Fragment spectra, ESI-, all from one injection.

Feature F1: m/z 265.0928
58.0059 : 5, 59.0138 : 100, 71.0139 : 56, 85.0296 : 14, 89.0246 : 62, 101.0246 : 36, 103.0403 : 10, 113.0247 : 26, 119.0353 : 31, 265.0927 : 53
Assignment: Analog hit: 2-methylidene-4-[(2R,3R,4S,5S,6R)-3,4,5-trihydroxy-6-(hydroxymethyl)oxan-2-yl]oxybutanoic acid | C=C(CCOC1OC(CO)C(O)C(O)C1O)C(=O)O | [M-H]- | delta -12.0000 | -C. Formula C10H18O8, [M-H]-. Collision energy 27.5.
Fragment ions: 265.0927 = precursor | 119.0353 = C4H7O4- (C6H10O4 lost) | 113.0247 = C5H5O3- (C5H12O5 lost) | 103.0403 = C4H7O3- (C6H10O5 lost) | 101.0246 = C4H5O3- (C6H12O5 lost) | 89.0246 = C3H5O3- (C7H12O5 lost) | 85.0296 = C4H5O2- (C6H12O6 lost) | 71.0139 = C3H3O2- (C7H14O6 lost) | 59.0138 = C2H3O2-

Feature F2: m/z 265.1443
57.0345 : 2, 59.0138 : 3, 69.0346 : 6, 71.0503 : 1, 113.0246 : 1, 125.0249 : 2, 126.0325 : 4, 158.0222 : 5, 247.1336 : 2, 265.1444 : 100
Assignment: C15H21O4-; most likely C15H22O4 as [M-H]-. No structure assigned. Estimated probability 0.99. Collision energy 27.5.
Fragment ions: 265.1444 = precursor | 247.1336 = C15H19O3- (H2O lost) | 126.0325 = C6H6O3-• | 125.0249 = C6H5O3- (C9H16O lost) | 113.0246 = C5H5O3- (C10H16O lost) | 71.0503 = C4H7O- (C11H14O3 lost) | 69.0346 = C4H5O- (C11H16O3 lost) | 59.0138 = C2H3O2- | 57.0345 = C3H5O-

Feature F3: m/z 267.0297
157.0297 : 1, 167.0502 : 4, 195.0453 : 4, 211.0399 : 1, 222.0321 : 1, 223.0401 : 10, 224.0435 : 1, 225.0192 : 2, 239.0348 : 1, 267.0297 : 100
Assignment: C15H7O5-; most likely C15H8O5 as [M-H]-. No structure assigned. Estimated probability 0.99. Collision energy 27.5.
Fragment ions: 267.0297 = precursor | 211.0399 = C13H7O3- (C2O2 lost) | 195.0453 = C13H7O2- (C2O3 lost) | 167.0502 = C12H7O- (C3O4 lost)
Chance of each structure for C15H8O5 [M-H]-: Ayamenin B, O=c1c2c(O)cc(O)cc2oc2oc3ccccc3c12 25% | 1,3-dihydroxy-[1]benzofuro[3,2-b]chromen-11-one, O=c1c2oc3ccccc3c2oc2cc(O)cc(O)c12 24% | 1,9-dihydroxy-[1]benzofuro[3,2-c]chromen-3-one, O=c1cc2occ3c(oc4cc(O)ccc43)c-2c(O)c1 6% | O=c1oc2cc(O)cc(O)c2c2oc3ccccc3c12 (in silico) 4% | not listed 41%

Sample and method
Study organism: Hypericum longistylum
Acquired on: Q Exactive
Dataset: Reference metabolome of Hypericum longistylum, several tissues, redundant spectra removed
